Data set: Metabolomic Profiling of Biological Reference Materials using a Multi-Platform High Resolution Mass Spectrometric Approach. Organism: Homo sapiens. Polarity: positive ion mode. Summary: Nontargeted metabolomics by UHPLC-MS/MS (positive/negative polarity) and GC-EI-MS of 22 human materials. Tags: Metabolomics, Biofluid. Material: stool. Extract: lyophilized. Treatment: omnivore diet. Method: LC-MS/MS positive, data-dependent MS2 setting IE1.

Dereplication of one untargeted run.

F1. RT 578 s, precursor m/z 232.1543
- large (above 25% of base peak): 214.1437 [C11H20NO3+] 86.0964 [C5H12N+] 87.0997 72.0808 [C4H10N+] 84.0443 [C4H6NO+] 186.0913 73.0841 196.1335 [C11H18NO2+] 204.1020
- small (below 25%): 62.0603 [C2H8NO+] 174.1282 132.1021 [C6H14NO2+] 158.0959 186.1667 120.0804 [C8H10N+] 189.1132 88.0757 [C4H10NO+] 91.0541 [C7H7+] 186.1483 56.0496
Interpretation: The ion is C11H22NO4+. (p = 0.95)

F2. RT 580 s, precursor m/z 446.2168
- large (above 25% of base peak): 221.0807 [C12H13O4+] 387.1435 [C21H23O7+]
- small (below 25%): 446.2192 [C24H32NO7+ (precursor)]
Interpretation: The ion is C24H32NO7+. (p = 0.90)

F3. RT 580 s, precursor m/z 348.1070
- large (above 25% of base peak): 284.0914 [C16H14NO4+] 330.0963 [C17H16NO6+] 208.0602 [C10H10NO4+] 312.0861 [C17H14NO5+] 302.1023 [C16H16NO5+]
- small (below 25%): 240.1022 [C15H14NO2+] 268.0961 [C16H14NO3+] 348.1036 [C17H18NO7+ (precursor)] 256.0966 [C15H14NO3+] 164.0706 [C9H10NO2+] 294.0756 [C17H12NO4+] 270.0767 [C15H12NO4+] 242.0811 [C14H12NO3+] 288.0876 [C15H14NO5+] 189.1499 188.1469 187.1440 217.1435 284.1229 330.1336 258.1129 77.9912 52.9272 284.0666 52.0475
Interpretation: The ion is C17H18NO7+. (p = 1.00)

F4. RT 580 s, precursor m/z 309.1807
- large (above 25% of base peak): 309.1805 [C16H25N2O4+ (precursor)]
- small (below 25%): 96.0443 [C5H6NO+] 86.0963 [C5H12N+] 130.0860 [C6H12NO2+] 132.1018 [C6H14NO2+] 112.0756 [C6H10NO+] 263.1749 [C15H23N2O2+] 83.0491 [C5H7O+] 74.0237 [C2H4NO2+] 57.0703 [C4H9+] 196.0976 55.0546 168.1382 69.0699 291.0858 236.1066 239.1443 126.0916 107.0856 126.9940 122.0609 148.8608 95.1007
Interpretation: Ion formula probably C16H25N2O4+. Class: Carboxylic acids and derivatives. (p = 0.71)

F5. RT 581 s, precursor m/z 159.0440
- large (above 25% of base peak): 131.0491 [C9H7O+] 159.0441 [C10H7O2+ (precursor)] 103.0542 [C8H7+]
- small (below 25%): 125.0709 131.1177 126.0788
Interpretation: The ion is C10H7O2+. (p = 1.00).
Possible structures for C10H6O2 [M+H]+ (probability): 1,2-Naphthoquinone, O=C1C=Cc2ccccc2C1=O: 0.21 | 1,4-Naphthoquinone, O=C1C=CC(=O)c2ccccc21: 0.07 | 3-methylideneindene-1,2-dione, C=C1C(=O)C(=O)c2ccccc21: 0.05 | not listed: 0.67

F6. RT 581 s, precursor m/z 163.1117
- large (above 25% of base peak): 163.1116 [C11H15O+ (precursor)] 135.1168 [C10H15+]
- small (below 25%): 119.0855 [C9H11+] 93.0698 [C7H9+] 107.0854 [C8H11+] 145.1011 [C11H13+] 79.0542 [C6H7+] 121.1012 [C9H13+] 139.9821 81.0698 [C6H9+] 135.0807 [C9H11O+] 117.0699 [C9H9+] 67.0544 [C5H7+] 91.0541 [C7H7+] 116.9661 105.0699 [C8H9+] 135.0440 145.0285 107.0491 [C7H7O+] 97.0648 121.0644 83.0491 55.0546
Interpretation: The ion is C11H15O+. (p = 1.00)

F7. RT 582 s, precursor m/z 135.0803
- large (above 25% of base peak): 135.0806 [C9H11O+ (precursor)] 107.0855 [C8H11+] 93.0699 [C7H9+] 79.0542 [C6H7+]
- small (below 25%): 67.0544 [C5H7+] 117.0696 [C9H9+] 91.0541 [C7H7+] 107.0492 [C7H7O+] 81.0700 [C6H9+] 115.0540 105.0694 [C8H9+] 55.0545 [C4H7+] 95.0494 [C6H7O+] 109.0650 [C7H9O+] 69.0700 [C5H9+]
Interpretation: The ion is C9H11O+. (p = 1.00)

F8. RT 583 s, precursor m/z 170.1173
- large (above 25% of base peak): 125.0961 [C8H13O+] 170.1175 [C9H16NO2+ (precursor)] 128.9508 97.1012 [C7H13+] 107.0855 [C8H11+] 146.9613 124.1122 [C8H14N+] 83.0854 [C6H11+] 135.0805 [C9H11O+] 142.1225 [C8H16NO+]
- small (below 25%): 93.0699 [C7H9+] 55.0546 [C4H7+] 153.0909 [C9H13O2+] 67.0545 [C5H7+] 79.0543 [C6H7+] 152.1071 [C9H14NO+] 100.1120 [C6H14N+] 109.1011 [C8H13+] 81.0698 [C6H9+] 86.0599 [C4H8NO+] 126.0916 [C7H12NO+] 57.0701 [C4H9+] 100.0757 [C5H10NO+] 168.0368 88.9684 55.9347 92.0497 [C6H6N+] 124.0761 [C7H10NO+] 93.0575 69.0338 [C4H5O+] 112.1477 96.9335
Interpretation: The ion is C9H16NO2+. (p = 0.99)

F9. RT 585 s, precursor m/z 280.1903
- large (above 25% of base peak): 280.1915 [C16H26NO3+ (precursor)] 86.0964 [C5H12N+] 121.0841 120.0807 [C8H10N+] 87.0997
- small (below 25%): 123.0440 [C7H7O2+] 150.1277 [C10H16N+] 191.0705 234.1861 [C15H24NO+] 167.0896 166.0862 [C9H12NO2+] 262.1082 85.0648 [C5H9O+] 234.1659 132.1023 149.0602 234.1116 204.2605 68.0244
Interpretation: The ion is C16H26NO3+. Class: Carboxylic acids and derivatives. (p = 0.98)

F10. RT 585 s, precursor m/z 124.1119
- large (above 25% of base peak): 124.1120 [C8H14N+ (precursor)] 96.0807 [C6H10N+] 79.0543 [C6H7+] 101.0253
- small (below 25%): 96.0443 119.0359 81.0697 [C6H9+] 107.0856 [C8H11+] 80.0495 [C5H6N+] 82.0651 [C5H8N+] 81.0573 55.0545 [C4H7+] 67.0543 [C5H7+] 100.0240 118.0350 112.0393 106.0649 56.0497 [C3H6N+] 82.9286 68.0494 [C4H6N+] 111.0912 115.0729 53.0389 [C4H5+] 58.9885 58.0652 [C3H8N+]
Interpretation: The ion is C8H14N+. (p = 0.99)

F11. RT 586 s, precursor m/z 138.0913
- large (above 25% of base peak): 138.0913 [C8H12NO+ (precursor)] 110.0964 [C7H12N+]
- small (below 25%): 128.9509 55.9347 68.0497 [C4H6N+] 96.0444 [C5H6NO+] 84.0443 [C4H6NO+] 55.0545 [C4H7+] 93.0698 [C7H9+] 123.0680 82.0651 [C5H8N+] 67.0544 [C5H7+] 121.0284 81.0699 [C6H9+] 70.0653 [C4H8N+] 114.9708 110.0600 [C6H8NO+] 88.9684 95.0856 [C7H11+] 96.0889 120.0441 95.0490 [C6H7O+] 91.1135 82.0732 101.0179 91.0543
Interpretation: The ion is C8H12NO+. (p = 0.98)

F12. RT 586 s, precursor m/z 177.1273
- large (above 25% of base peak): 177.1270 [C12H17O+ (precursor)] 133.1011 [C10H13+]
- small (below 25%): 135.1167 [C10H15+] 131.0855 [C10H11+] 159.1169 [C12H15+] 149.0600 149.1325 [C11H17+] 107.0853 [C8H11+] 93.0699 [C7H9+] 91.0539 [C7H7+] 81.0696 [C6H9+] 117.0697 [C9H9+] 149.0957 [C10H13O+] 135.0801 [C9H11O+] 159.0801 121.0281 105.0696 [C8H9+] 119.0855 [C9H11+] 121.1011 [C9H13+] 79.0542 [C6H7+] 121.0642 [C8H9O+] 69.0335 [C4H5O+] 95.0856 [C7H11+] 145.0272 94.0525
Interpretation: The ion is C12H17O+. (p = 1.00)

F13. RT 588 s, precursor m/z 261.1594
- large (above 25% of base peak): 202.0863 [C12H12NO2+] 60.0811 [C3H10N+]
- small (below 25%): 160.0757 [C10H10NO+] 261.1593 [C15H21N2O2+ (precursor)] 86.0965 120.0809 123.0438
Interpretation: The ion is C15H21N2O2+. Class: Carboxylic acids and derivatives. (p = 1.00)

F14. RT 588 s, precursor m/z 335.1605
- large (above 25% of base peak): 166.0863 [C9H12NO2+] 194.0812 [C10H12NO3+] 289.1541 [C16H21N2O3+] 317.1487 [C17H21N2O4+] 335.1584 [C17H23N2O5+ (precursor)]
- small (below 25%): 148.0755 [C9H10NO+] 285.1231 [C16H17N2O3+] 142.0863 [C7H12NO2+] 124.0756 [C7H10NO+] 303.1333 [C16H19N2O4+] 307.1657 [C16H23N2O4+] 317.1100 154.0863 150.0908 190.0855 136.0758
Interpretation: The ion is C17H23N2O5+. (p = 0.97)

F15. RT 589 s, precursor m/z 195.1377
- large (above 25% of base peak): 135.1168 [C10H15+] 149.0961 [C10H13O+] 195.1380 [C12H19O2+ (precursor)] 135.0804 [C9H11O+] 177.1274 [C12H17O+] 93.0698 [C7H9+]
- small (below 25%): 107.0854 [C8H11+] 177.0907 79.0541 [C6H7+] 125.0596 [C7H9O2+] 121.0647 [C8H9O+] 133.1014 [C10H13+] 149.1326 [C11H17+] 153.0544 151.1120 [C10H15O+] 81.0699 [C6H9+] 97.0648 [C6H9O+] 121.1013 [C9H13+] 131.0856 [C10H11+] 83.0491 [C5H7O+] 159.1165 [C12H15+] 139.0751 [C8H11O2+] 117.0698 [C9H9+] 153.0908 [C9H13O2+] 95.0854 [C7H11+] 57.0337 [C3H5O+] 67.0544 [C5H7+] 107.0492 [C7H7O+] 137.0964 95.0492 91.0541 111.0802 69.0335 105.0700 57.0702 167.1066
Interpretation: The ion is C12H19O2+. Class: Lactones. (p = 1.00)

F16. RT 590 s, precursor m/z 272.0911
- large (above 25% of base peak): 244.0967 [C14H14NO3+] 198.0913 [C13H12NO+] 226.0863 [C14H12NO2+]
- small (below 25%): 272.0933 [C15H14NO4+ (precursor)] 172.0754 [C11H10NO+] 267.0360 101.0598 181.0642 244.1228 92.0814
Interpretation: The ion is C15H14NO4+. (p = 0.99).
Possible structures for C15H13NO4 [M+H]+ (probability): O=Cc1ccc2n1C(Cc1ccc(O)cc1)C(=O)OC2: 0.12 | not listed: 0.88

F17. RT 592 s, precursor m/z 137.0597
- large (above 25% of base peak): 81.0699 [C6H9+] 95.0855 137.0598 [C8H9O2+ (precursor)] 109.0647 [C7H9O+]
- small (below 25%): 91.0544 [C7H7+] 119.0491 [C8H7O+] 67.0544 [C5H7+] 109.1013 57.0701 93.0699 [C7H9+] 81.0336 [C5H5O+] 79.0542 [C6H7+] 95.0489 [C6H7O+] 119.0859 122.0363 100.1136 69.0702
Interpretation: The ion is C8H9O2+. (p = 1.00)

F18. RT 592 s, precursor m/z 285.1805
- large (above 25% of base peak): 267.1701 [C14H23N2O3+] 285.1844
- small (below 25%): 239.1774 160.1330 [C8H18NO2+] 139.0868 [C7H11N2O+] 226.1158 267.0644 142.1227 211.1455 166.1225 167.0816 70.0655 239.1419 223.1466
Interpretation: Ion formula probably C14H25N2O4+. (p = 0.65)
